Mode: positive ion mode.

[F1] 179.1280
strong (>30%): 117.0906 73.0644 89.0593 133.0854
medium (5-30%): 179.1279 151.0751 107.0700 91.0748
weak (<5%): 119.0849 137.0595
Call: C8H19O4+; most likely C8H18O4 as [M+H]+. No structure assigned. Likely class: Organooxygen compounds. Observed at 164 s.
Possible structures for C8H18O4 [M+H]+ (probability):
  28% 2-[2-(2-Ethoxyethoxy)ethoxy]ethanol, CCOCCOCCOCCO
  72% not listed
Peak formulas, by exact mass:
  m/z 73.0644 C4H9O+
  m/z 89.0593 C4H9O2+ (C4H10O2 lost)
  m/z 91.0748 C4H11O2+ (C4H8O2 lost)
  m/z 107.0700 C4H11O3+ (C4H8O lost)
  m/z 117.0906 C6H13O2+ (C2H6O2 lost)
  m/z 133.0854 C6H13O3+ (C2H6O lost)
  m/z 179.1279 C8H19O4+ (precursor)

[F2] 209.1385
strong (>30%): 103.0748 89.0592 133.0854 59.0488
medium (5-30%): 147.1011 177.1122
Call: Unassigned. Observed at 166 s.

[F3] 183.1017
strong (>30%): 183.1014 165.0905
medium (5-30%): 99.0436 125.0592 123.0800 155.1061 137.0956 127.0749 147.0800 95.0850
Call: The ion is C10H15O3+. Observed at 167 s.
Peak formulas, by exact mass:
  m/z 95.0850 C7H11+ (C3H4O3 lost)
  m/z 99.0436 C5H7O2+ (C5H8O lost)
  m/z 123.0800 C8H11O+ (C2H4O2 lost)
  m/z 125.0592 C7H9O2+ (C3H6O lost)
  m/z 127.0749 C7H11O2+ (C3H4O lost)
  m/z 137.0956 C9H13O+ (CH2O2 lost)
  m/z 147.0800 C10H11O+ (2 H2O lost)
  m/z 155.1061 C9H15O2+ (CO lost)
  m/z 165.0905 C10H13O2+ (H2O lost)
  m/z 183.1014 C10H15O3+ (precursor)

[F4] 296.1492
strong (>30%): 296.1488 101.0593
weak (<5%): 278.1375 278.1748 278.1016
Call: Tentative composition C15H22NO5+. Observed at 170 s.
Peak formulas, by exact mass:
  m/z 101.0593 C5H9O2+
  m/z 278.1375 C15H20NO4+ (H2O lost)
  m/z 296.1488 C15H22NO5+ (precursor)

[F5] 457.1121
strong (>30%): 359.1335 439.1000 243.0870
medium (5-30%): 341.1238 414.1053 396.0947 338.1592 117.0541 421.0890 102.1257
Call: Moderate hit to flavin mononucleotide, Cc1cc2nc3c(=O)[nH]c(=O)nc-3n(CC(O)C(O)C(O)COP(=O)(O)O)c2cc1C; C17H21N4O9P as [M+H]+. The formula is firmer than the structure. Observed at 170 s.
Peak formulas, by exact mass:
  m/z 117.0541 C5H9O3+
  m/z 243.0870 C12H11N4O2+
  m/z 341.1238 C15H22N2O5P+
  m/z 359.1335 C17H19N4O5+ (H3PO4 lost)
  m/z 396.0947 C16H19N3O7P+ (CH3NO2 lost)
  m/z 414.1053 C16H21N3O8P+ (HNCO lost)
  m/z 421.0890 C17H18N4O7P+ (2 H2O lost)
  m/z 439.1000 C17H20N4O8P+ (H2O lost)

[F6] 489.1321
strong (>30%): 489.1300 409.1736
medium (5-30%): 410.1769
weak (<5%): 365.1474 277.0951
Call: Unknown. Observed at 173 s.

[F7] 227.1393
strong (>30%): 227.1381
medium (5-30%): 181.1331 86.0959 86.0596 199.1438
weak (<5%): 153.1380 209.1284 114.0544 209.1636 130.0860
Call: C11H19N2O3+; most likely C11H18N2O3 as [M+H]+. No structure assigned. Likely class: Carboxylic acids and derivatives. Observed at 176 s.
Possible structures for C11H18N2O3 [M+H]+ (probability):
  27% CC(C)CC1NC(=O)C2C(O)CCN2C1=O
  12% cyclo(L-Leu-L-4-Hyp), CC(C)CC1NC(=O)C2CC(O)CN2C1=O
  9% cyclo(2-Hydroxy-Pro-Leu), CC(C)CC1NC(=O)C2(O)CCCN2C1=O
  6% CCC(C)C1NC(=O)C2C(O)CCN2C1=O
  6% CC(C)CC1N=C(O)C2CCC(O)N2C1=O
  40% not listed
Peak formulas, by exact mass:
  m/z 86.0596 C4H8NO+
  m/z 86.0959 C5H12N+
  m/z 114.0544 C5H8NO2+
  m/z 130.0860 C6H12NO2+ (C5H7NO lost)
  m/z 153.1380 C9H17N2+ (C2H2O3 lost)
  m/z 181.1331 C10H17N2O+ (CH2O2 lost)
  m/z 199.1438 C10H19N2O2+ (CO lost)
  m/z 209.1284 C11H17N2O2+ (H2O lost)
  m/z 227.1381 C11H19N2O3+ (precursor)

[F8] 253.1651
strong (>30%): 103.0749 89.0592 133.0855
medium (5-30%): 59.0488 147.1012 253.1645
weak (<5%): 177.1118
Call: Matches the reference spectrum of 2,5,8,11,14-Pentaoxahexadecan-16-ol. Formula C11H24O6, ion [M+H]+, structure COCCOCCOCCOCCOCCO. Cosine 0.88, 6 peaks. Observed at 178 s.
Peak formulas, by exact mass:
  m/z 59.0488 C3H7O+
  m/z 89.0592 C4H9O2+
  m/z 103.0749 C5H11O2+
  m/z 133.0855 C6H13O3+
  m/z 147.1012 C7H15O3+
  m/z 177.1118 C8H17O4+ (C3H8O2 lost)
  m/z 253.1645 C11H25O6+ (precursor)

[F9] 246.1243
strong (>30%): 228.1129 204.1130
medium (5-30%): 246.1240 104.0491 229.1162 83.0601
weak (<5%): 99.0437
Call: [M+H]+ of 4-Acetamidoantipyrine (C13H15N3O2); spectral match. CC(=O)Nc1c(C)n(C)n(-c2ccccc2)c1=O. Compound class: Organoheterocyclic compounds / Azoles. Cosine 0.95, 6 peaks. Observed at 178 s.
Peak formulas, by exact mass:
  m/z 83.0601 C4H7N2+
  m/z 104.0491 C7H6N+
  m/z 204.1130 C11H14N3O+ (C2H2O lost)
  m/z 228.1129 C13H14N3O+ (H2O lost)
  m/z 246.1240 C13H16N3O2+ (precursor)

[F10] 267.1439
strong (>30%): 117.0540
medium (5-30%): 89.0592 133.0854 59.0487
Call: The ion is C11H23O7+. Observed at 182 s.
Peak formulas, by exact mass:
  m/z 59.0487 C3H7O+
  m/z 89.0592 C4H9O2+
  m/z 117.0540 C5H9O3+
  m/z 133.0854 C6H13O3+

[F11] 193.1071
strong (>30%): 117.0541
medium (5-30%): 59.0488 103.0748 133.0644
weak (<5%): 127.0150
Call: C8H17O5+; most likely C8H16O5 as [M+H]+. No structure assigned. Observed at 183 s.
Possible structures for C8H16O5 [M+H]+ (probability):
  8% 2-(2-methoxyethoxy)ethyl 2-methoxyacetate, COCCOCCOC(=O)COC
  4% 2-(2-methoxyethoxy)ethyl 2-hydroxypropanoate, COCCOCCOC(=O)C(C)O
  88% not listed
Peak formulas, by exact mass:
  m/z 59.0488 C3H7O+
  m/z 103.0748 C5H11O2+ (C3H6O3 lost)
  m/z 117.0541 C5H9O3+ (C3H8O2 lost)

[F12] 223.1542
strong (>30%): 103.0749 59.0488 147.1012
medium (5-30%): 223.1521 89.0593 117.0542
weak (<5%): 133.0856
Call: C10H23O5+; most likely C10H22O5 as [M+H]+. No structure assigned. Observed at 190 s.
Possible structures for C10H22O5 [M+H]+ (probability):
  19% Tetraglyme, COCCOCCOCCOCCOC
  8% 1-[2-[2-(2-methoxyethoxy)ethoxy]ethoxy]propan-2-ol, COCCOCCOCCOCC(C)O
  73% not listed
Peak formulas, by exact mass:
  m/z 59.0488 C3H7O+
  m/z 89.0593 C4H9O2+
  m/z 103.0749 C5H11O2+
  m/z 117.0542 C5H9O3+
  m/z 133.0856 C6H13O3+ (C4H10O2 lost)
  m/z 147.1012 C7H15O3+ (C3H8O2 lost)
  m/z 223.1521 C10H23O5+ (precursor)

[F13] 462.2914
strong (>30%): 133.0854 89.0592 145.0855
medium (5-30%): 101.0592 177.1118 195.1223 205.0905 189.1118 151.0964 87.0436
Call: C19H44NO11+; most likely C19H40O11 as [M+NH4]+. No structure assigned. Likely class: Glycerolipids. Observed at 192 s.
Possible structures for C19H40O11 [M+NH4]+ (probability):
  6% OCCOCCOCCOCCOCC(O)COCCOCCOCCOCCO (in silico)
  5% OCCOCCOCCOCCOCCOCC(O)COCCOCCOCCO (in silico)
  89% not listed
Peak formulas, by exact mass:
  m/z 87.0436 C4H7O2+
  m/z 89.0592 C4H9O2+
  m/z 101.0592 C5H9O2+
  m/z 133.0854 C6H13O3+
  m/z 145.0855 C7H13O3+
  m/z 151.0964 C6H15O4+
  m/z 177.1118 C8H17O4+
  m/z 189.1118 C9H17O4+
  m/z 195.1223 C8H19O5+

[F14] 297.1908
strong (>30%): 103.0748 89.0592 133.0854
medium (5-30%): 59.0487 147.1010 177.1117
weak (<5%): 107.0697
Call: The ion is C13H29O7+. Observed at 199 s.
Peak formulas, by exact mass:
  m/z 59.0487 C3H7O+
  m/z 89.0592 C4H9O2+
  m/z 103.0748 C5H11O2+
  m/z 107.0697 C4H11O3+
  m/z 133.0854 C6H13O3+
  m/z 147.1010 C7H15O3+
  m/z 177.1117 C8H17O4+

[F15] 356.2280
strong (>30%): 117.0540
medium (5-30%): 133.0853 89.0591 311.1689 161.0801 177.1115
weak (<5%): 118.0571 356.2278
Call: C15H34NO8+; most likely C15H30O8 as [M+NH4]+. No structure assigned. Observed at 203 s.
Possible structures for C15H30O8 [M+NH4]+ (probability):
  30% CCOCCOCCOCCOCCOCCOCC(=O)OC
  4% CCOC(=O)CCOCCOCCOCCOCCOCCO
  66% not listed
Peak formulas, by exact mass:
  m/z 89.0591 C4H9O2+
  m/z 117.0540 C5H9O3+
  m/z 133.0853 C6H13O3+
  m/z 161.0801 C7H13O4+
  m/z 177.1115 C8H17O4+
  m/z 311.1689 C13H27O8+ (C2H7N lost)
  m/z 356.2278 C15H34NO8+ (precursor)

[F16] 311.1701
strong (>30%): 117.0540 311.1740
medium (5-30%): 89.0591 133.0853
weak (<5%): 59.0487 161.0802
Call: The ion is C13H27O8+. Likely class: Carboxylic acids and derivatives. Observed at 204 s.
Peak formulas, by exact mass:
  m/z 59.0487 C3H7O+
  m/z 89.0591 C4H9O2+
  m/z 117.0540 C5H9O3+
  m/z 133.0853 C6H13O3+
  m/z 161.0802 C7H13O4+

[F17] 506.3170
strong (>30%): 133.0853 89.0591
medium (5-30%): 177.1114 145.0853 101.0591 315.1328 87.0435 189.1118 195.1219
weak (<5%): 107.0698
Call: C21H48NO12+; most likely C21H44O12 as [M+NH4]+. No structure assigned. Observed at 206 s.
Possible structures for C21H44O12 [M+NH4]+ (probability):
  6% OCCOCCOCCOCCOCCOCC(O)COCCOCCOCCOCCO (in silico)
  6% OCCOCCOCCOCCOCCOCCOCC(O)COCCOCCOCCO (in silico)
  88% not listed
Peak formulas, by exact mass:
  m/z 87.0435 C4H7O2+
  m/z 89.0591 C4H9O2+
  m/z 101.0591 C5H9O2+
  m/z 107.0698 C4H11O3+
  m/z 133.0853 C6H13O3+
  m/z 145.0853 C7H13O3+
  m/z 177.1114 C8H17O4+
  m/z 189.1118 C9H17O4+
  m/z 195.1219 C8H19O5+

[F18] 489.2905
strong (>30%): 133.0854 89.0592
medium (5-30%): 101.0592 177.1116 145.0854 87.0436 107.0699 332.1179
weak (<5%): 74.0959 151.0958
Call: C21H45O12+; most likely C21H44O12 as [M+H]+. No structure assigned. Observed at 206 s.
Possible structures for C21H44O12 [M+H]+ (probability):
  6% OCCOCCOCCOCCOCCOCCOCC(O)COCCOCCOCCO (in silico)
  4% OCCOCCOCCOCCOCCOCC(O)COCCOCCOCCOCCO (in silico)
  90% not listed
Peak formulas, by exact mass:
  m/z 87.0436 C4H7O2+
  m/z 89.0592 C4H9O2+
  m/z 101.0592 C5H9O2+
  m/z 107.0699 C4H11O3+
  m/z 133.0854 C6H13O3+
  m/z 145.0854 C7H13O3+
  m/z 151.0958 C6H15O4+
  m/z 177.1116 C8H17O4+

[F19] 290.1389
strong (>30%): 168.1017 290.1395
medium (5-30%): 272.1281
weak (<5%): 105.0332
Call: Putatively Benzoylecgonine (C16H19NO4, [M+H]+): CN1C2CCC1C(C(=O)O)C(OC(=O)c1ccccc1)C2. Compound class: Benzenoids > Benzene and substituted derivatives. Observed at 209 s.
Peak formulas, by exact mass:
  m/z 105.0332 C7H5O+ benzoyl
  m/z 168.1017 C9H14NO2+
  m/z 290.1395 C16H20NO4+ (precursor)

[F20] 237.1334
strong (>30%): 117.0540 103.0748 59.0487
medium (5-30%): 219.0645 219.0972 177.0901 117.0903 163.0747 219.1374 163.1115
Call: C10H21O6+; most likely C10H20O6 as [M+H]+. No structure assigned. Observed at 212 s.
Possible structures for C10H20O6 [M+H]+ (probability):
  12% methyl 2-[2-[2-(2-methoxyethoxy)ethoxy]ethoxy]acetate, COCCOCCOCCOCC(=O)OC
  6% 2-[2-(2-methoxyethoxy)ethoxy]ethyl 2-methoxyacetate, COCCOCCOCCOC(=O)COC
  82% not listed
Peak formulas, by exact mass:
  m/z 59.0487 C3H7O+
  m/z 103.0748 C5H11O2+
  m/z 117.0540 C5H9O3+
  m/z 117.0903 C6H13O2+

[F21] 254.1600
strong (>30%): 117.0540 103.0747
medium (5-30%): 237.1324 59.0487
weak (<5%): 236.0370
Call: The ion is C10H24NO6+. Likely class: Carboxylic acids and derivatives. Observed at 212 s.
Peak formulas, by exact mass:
  m/z 59.0487 C3H7O+
  m/z 103.0747 C5H11O2+
  m/z 117.0540 C5H9O3+
  m/z 237.1324 C10H21O6+ (NH3 lost)

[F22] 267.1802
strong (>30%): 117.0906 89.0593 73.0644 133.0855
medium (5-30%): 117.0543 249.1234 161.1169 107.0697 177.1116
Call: C12H27O6+; most likely C12H26O6 as [M+H]+. No structure assigned. Likely class: Organooxygen compounds. Observed at 214 s.
Possible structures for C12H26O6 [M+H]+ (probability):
  35% 3,6,9,12,15-Pentaoxaheptadecan-1-ol, CCOCCOCCOCCOCCOCCO
  65% not listed
Peak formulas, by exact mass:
  m/z 73.0644 C4H9O+
  m/z 89.0593 C4H9O2+
  m/z 107.0697 C4H11O3+
  m/z 117.0543 C5H9O3+
  m/z 117.0906 C6H13O2+
  m/z 133.0855 C6H13O3+
  m/z 161.1169 C8H17O3+
  m/z 177.1116 C8H17O4+ (C4H10O2 lost)

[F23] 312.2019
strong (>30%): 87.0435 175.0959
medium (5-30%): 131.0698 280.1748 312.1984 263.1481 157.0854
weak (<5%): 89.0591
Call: C13H30NO7+; most likely C13H26O7 as [M+NH4]+. No structure assigned. Likely class: Organooxygen compounds. Observed at 217 s.
Possible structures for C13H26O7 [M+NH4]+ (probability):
  18% COCCOCCOCCOCCOCCOC(C)=O
  7% 2-methoxy-1,4,7,10,13,16-hexaoxacyclooctadecane, COC1COCCOCCOCCOCCOCCO1
  3% COCCOCCOCCOCCOCCOCC=O
  72% not listed
Peak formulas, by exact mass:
  m/z 87.0435 C4H7O2+
  m/z 89.0591 C4H9O2+
  m/z 131.0698 C6H11O3+
  m/z 157.0854 C8H13O3+
  m/z 263.1481 C12H23O6+ (CH7NO lost)
  m/z 280.1748 C12H26NO6+ (CH4O lost)
  m/z 312.1984 C13H30NO7+ (precursor)

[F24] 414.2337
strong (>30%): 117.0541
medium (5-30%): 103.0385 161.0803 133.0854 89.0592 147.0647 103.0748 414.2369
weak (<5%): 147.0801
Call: C17H36NO10+; most likely C17H32O10 as [M+NH4]+. No structure assigned. Likely class: Carboxylic acids and derivatives. Observed at 225 s.
Possible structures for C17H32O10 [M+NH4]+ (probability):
  19% COC(=O)CCOCCOCCOCCOCCOCCOCC(=O)OC
  9% COC(=O)CCOCCOCCOCCOCCOCCOCCC(=O)O
  8% CCOC(=O)COCCOCCOCCOCCOCCOCC(=O)OC (in silico)
  64% not listed
Peak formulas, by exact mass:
  m/z 89.0592 C4H9O2+
  m/z 103.0385 C4H7O3+
  m/z 103.0748 C5H11O2+
  m/z 117.0541 C5H9O3+
  m/z 133.0854 C6H13O3+
  m/z 147.0647 C6H11O4+
  m/z 147.0801 C10H11O+
  m/z 161.0803 C7H13O4+

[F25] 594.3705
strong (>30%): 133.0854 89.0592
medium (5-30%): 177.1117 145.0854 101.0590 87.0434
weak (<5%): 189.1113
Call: C25H56NO14+; most likely C25H52O14 as [M+NH4]+. No structure assigned. Likely class: Glycerolipids. Observed at 225 s.
Possible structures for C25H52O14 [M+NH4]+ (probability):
  7% OCCOCCOCCOCCOCCOCCOCC(O)COCCOCCOCCOCCOCCO (in silico)
  5% OCCOCCOCCOCCOCCOCCOCCOCCOCCOCCOCCOCC(O)CO (in silico)
  4% COC(O)COCCOCCOCCOCCOCCOCCOCCOCCOCCOCCOCCO
  3% OCCOCCOCCOCCOCCOCCOCCOCC(O)COCCOCCOCCOCCO (in silico)
  81% not listed
Peak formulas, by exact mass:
  m/z 87.0434 C4H7O2+
  m/z 89.0592 C4H9O2+
  m/z 101.0590 C5H9O2+
  m/z 133.0854 C6H13O3+
  m/z 145.0854 C7H13O3+
  m/z 177.1117 C8H17O4+
  m/z 189.1113 C9H17O4+

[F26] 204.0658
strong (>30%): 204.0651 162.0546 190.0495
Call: The ion is C11H10NO3+. Observed at 226 s.
Peak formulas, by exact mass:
  m/z 162.0546 C9H8NO2+ (C2H2O lost)
  m/z 190.0495 C10H8NO3+ (CH2 lost)
  m/z 204.0651 C11H10NO3+ (precursor)

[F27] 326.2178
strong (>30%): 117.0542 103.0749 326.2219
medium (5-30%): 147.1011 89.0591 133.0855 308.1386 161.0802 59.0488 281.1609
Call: C14H32NO7+; most likely C14H28O7 as [M+NH4]+. No structure assigned. Observed at 232 s.
Possible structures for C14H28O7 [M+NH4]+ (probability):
  32% CCOC(=O)CCOCCOCCOCCOCCOC
  68% not listed
Peak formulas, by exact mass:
  m/z 59.0488 C3H7O+
  m/z 89.0591 C4H9O2+
  m/z 103.0749 C5H11O2+
  m/z 117.0542 C5H9O3+
  m/z 133.0855 C6H13O3+
  m/z 147.1011 C7H15O3+
  m/z 161.0802 C7H13O4+

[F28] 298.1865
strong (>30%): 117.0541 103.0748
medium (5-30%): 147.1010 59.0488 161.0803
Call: C12H28NO7+; most likely C12H24O7 as [M+NH4]+. No structure assigned. Likely class: Carboxylic acids and derivatives. Observed at 233 s.
Possible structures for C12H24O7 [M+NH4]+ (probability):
  43% COCCOCCOCCOCCOCC(=O)OC
  25% COCCOCCOCCOCCOC(=O)COC
  32% not listed
Peak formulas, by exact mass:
  m/z 59.0488 C3H7O+
  m/z 103.0748 C5H11O2+
  m/z 117.0541 C5H9O3+
  m/z 147.1010 C7H15O3+
  m/z 161.0803 C7H13O4+

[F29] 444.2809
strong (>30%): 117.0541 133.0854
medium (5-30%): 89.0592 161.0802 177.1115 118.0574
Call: C19H42NO10+; most likely C19H38O10 as [M+NH4]+. No structure assigned. Observed at 235 s.
Possible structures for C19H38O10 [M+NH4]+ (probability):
  30% CCOC(=O)CCOCCOCCOCCOCCOCCOCCOCCO
  22% CCOCCOCCOCCOCCOCCOCCOCCOCC(=O)OC
  48% not listed
Peak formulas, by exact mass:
  m/z 89.0592 C4H9O2+
  m/z 117.0541 C5H9O3+
  m/z 133.0854 C6H13O3+
  m/z 161.0802 C7H13O4+
  m/z 177.1115 C8H17O4+

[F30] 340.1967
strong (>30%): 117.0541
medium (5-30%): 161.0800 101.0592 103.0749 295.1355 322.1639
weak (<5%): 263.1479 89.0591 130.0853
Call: C14H30NO8+; most likely C14H26O8 as [M+NH4]+. No structure assigned. Observed at 239 s.
Possible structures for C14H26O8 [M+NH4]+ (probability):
  20% CCOC(=O)CCOCCOCCOCCOCCC(=O)O
  13% CCOC(=O)CCOCCOCCOCCOCC(=O)OC
  67% not listed
Peak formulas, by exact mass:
  m/z 89.0591 C4H9O2+
  m/z 101.0592 C5H9O2+
  m/z 103.0749 C5H11O2+
  m/z 117.0541 C5H9O3+
  m/z 161.0800 C7H13O4+
  m/z 263.1479 C12H23O6+ (C2H7NO2 lost)

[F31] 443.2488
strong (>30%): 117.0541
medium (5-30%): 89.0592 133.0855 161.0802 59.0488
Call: C19H39O11+; most likely C19H38O11 as [M+H]+. No structure assigned. Likely class: Carboxylic acids and derivatives. Observed at 247 s.
Possible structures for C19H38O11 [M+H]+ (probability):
  43% COC(=O)COCCOCCOCCOCCOCCOCCOCCOCCO
  10% O=C(O)CCOCCOCCOCCOCCOCCOCCOCCOCCO
  47% not listed
Peak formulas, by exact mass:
  m/z 59.0488 C3H7O+
  m/z 89.0592 C4H9O2+
  m/z 117.0541 C5H9O3+
  m/z 133.0855 C6H13O3+
  m/z 161.0802 C7H13O4+

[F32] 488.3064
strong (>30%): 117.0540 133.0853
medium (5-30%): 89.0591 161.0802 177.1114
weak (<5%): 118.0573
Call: C21H46NO11+; most likely C21H42O11 as [M+NH4]+. No structure assigned. Likely class: Carboxylic acids and derivatives. Observed at 247 s.
Possible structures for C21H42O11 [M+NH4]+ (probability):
  40% CCOCCOCCOCCOCCOCCOCCOCCOCCOCC(=O)OC
  25% CCOC(=O)CCOCCOCCOCCOCCOCCOCCOCCOCCO
  35% not listed
Peak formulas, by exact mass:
  m/z 89.0591 C4H9O2+
  m/z 117.0540 C5H9O3+
  m/z 133.0853 C6H13O3+
  m/z 161.0802 C7H13O4+
  m/z 177.1114 C8H17O4+

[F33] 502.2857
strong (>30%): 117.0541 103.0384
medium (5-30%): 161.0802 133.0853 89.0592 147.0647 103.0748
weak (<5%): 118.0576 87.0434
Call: C21H44NO12+; most likely C21H40O12 as [M+NH4]+. No structure assigned. Observed at 252 s.
Possible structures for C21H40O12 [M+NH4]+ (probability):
  12% COC(=O)CCOCCOCCOCCOCCOCCOCCOCCOCC(=O)OC
  11% CCOC(=O)COCCOCCOCCOCCOCCOCCOCCOCC(=O)OC (in silico)
  6% COC(=O)CCOCCOCCOCCOCCOCCOCCOCCOCCC(=O)O
  4% CCOC(=O)CCOCCOCCOCCOCCOCCOCCOCCOCC(=O)O
  67% not listed
Peak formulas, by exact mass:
  m/z 87.0434 C4H7O2+
  m/z 89.0592 C4H9O2+
  m/z 103.0384 C4H7O3+
  m/z 103.0748 C5H11O2+
  m/z 117.0541 C5H9O3+
  m/z 133.0853 C6H13O3+
  m/z 147.0647 C6H11O4+
  m/z 161.0802 C7H13O4+

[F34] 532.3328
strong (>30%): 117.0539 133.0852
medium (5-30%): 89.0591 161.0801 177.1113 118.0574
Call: C23H50NO12+; most likely C23H46O12 as [M+NH4]+. No structure assigned. Likely class: Carboxylic acids and derivatives. Observed at 258 s.
Possible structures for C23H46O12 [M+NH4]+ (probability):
  30% CCOCCOCCOCCOCCOCCOCCOCCOCCOCCOCC(=O)OC
  8% CCOC(=O)CCOCCOCCOCCOCCOCCOCCOCCOCCOCCO
  62% not listed
Peak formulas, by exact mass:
  m/z 89.0591 C4H9O2+
  m/z 117.0539 C5H9O3+
  m/z 133.0852 C6H13O3+
  m/z 161.0801 C7H13O4+
  m/z 177.1113 C8H17O4+

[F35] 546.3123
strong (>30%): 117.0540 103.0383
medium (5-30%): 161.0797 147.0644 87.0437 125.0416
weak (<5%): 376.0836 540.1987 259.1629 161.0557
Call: C23H48NO13+; most likely C23H44O13 as [M+NH4]+. No structure assigned. Observed at 262 s.
Possible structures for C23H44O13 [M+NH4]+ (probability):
  13% CCOC(=O)COCCOCCOCCOCCOCCOCCOCCOCCOCC(=O)OC (in silico)
  8% COC(=O)CCOCCOCCOCCOCCOCCOCCOCCOCCOCC(=O)OC
  6% COC(=O)COCCOCCOCCOCCOCCOCCOCCOCCOCCOC(C)=O
  4% CCOC(=O)CCOCCOCCOCCOCCOCCOCCOCCOCCOCC(=O)O
  3% COC(=O)CCOCCOCCOCCOCCOCCOCCOCCOCCOCCC(=O)O
  66% not listed
Peak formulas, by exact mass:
  m/z 87.0437 C4H7O2+
  m/z 103.0383 C4H7O3+
  m/z 117.0540 C5H9O3+
  m/z 147.0644 C6H11O4+
  m/z 161.0797 C7H13O4+

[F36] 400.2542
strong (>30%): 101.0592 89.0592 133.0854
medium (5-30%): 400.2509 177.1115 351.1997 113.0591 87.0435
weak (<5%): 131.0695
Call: C17H38NO9+; most likely C17H34O9 as [M+NH4]+. No structure assigned. Observed at 266 s.
Peak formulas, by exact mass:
  m/z 87.0435 C4H7O2+
  m/z 89.0592 C4H9O2+
  m/z 101.0592 C5H9O2+
  m/z 113.0591 C6H9O2+
  m/z 131.0695 C6H11O3+
  m/z 133.0854 C6H13O3+
  m/z 177.1115 C8H17O4+
  m/z 351.1997 C16H31O8+ (CH7NO lost)
  m/z 400.2509 C17H38NO9+ (precursor)

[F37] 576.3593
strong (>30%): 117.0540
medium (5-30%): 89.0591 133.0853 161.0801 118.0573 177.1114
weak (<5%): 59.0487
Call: C25H54NO13+; most likely C25H50O13 as [M+NH4]+. No structure assigned. Likely class: Carboxylic acids and derivatives. Observed at 268 s.
Possible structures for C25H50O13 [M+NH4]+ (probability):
  29% CCOCCOCCOCCOCCOCCOCCOCCOCCOCCOCCOCC(=O)OC
  6% CCOC(=O)CCOCCOCCOCCOCCOCCOCCOCCOCCOCCOCCO
  65% not listed
Peak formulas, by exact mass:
  m/z 59.0487 C3H7O+
  m/z 89.0591 C4H9O2+
  m/z 117.0540 C5H9O3+
  m/z 133.0853 C6H13O3+
  m/z 161.0801 C7H13O4+
  m/z 177.1114 C8H17O4+

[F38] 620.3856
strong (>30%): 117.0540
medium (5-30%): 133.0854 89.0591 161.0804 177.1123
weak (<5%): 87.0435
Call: C27H58NO14+; most likely C27H54O14 as [M+NH4]+. No structure assigned. Observed at 276 s.
Possible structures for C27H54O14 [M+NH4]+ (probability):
  42% CCOCCOCCOCCOCCOCCOCCOCCOCCOCCOCCOCCOCC(=O)OC
  58% not listed
Peak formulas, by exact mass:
  m/z 87.0435 C4H7O2+
  m/z 89.0591 C4H9O2+
  m/z 117.0540 C5H9O3+
  m/z 133.0854 C6H13O3+
  m/z 161.0804 C7H13O4+
  m/z 177.1123 C8H17O4+

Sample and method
Source given for the study: environmental samples
Instrument: LTQ Orbitrap Elite
Method: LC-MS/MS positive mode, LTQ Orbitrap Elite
Material: seawater or river water
Setting: river water (Tijuana River)
Extract: PPL solid-phase extraction
Latitude and longitude as deposited: 32.55 N, 117.08 W
Site: Tijuana River
Dataset: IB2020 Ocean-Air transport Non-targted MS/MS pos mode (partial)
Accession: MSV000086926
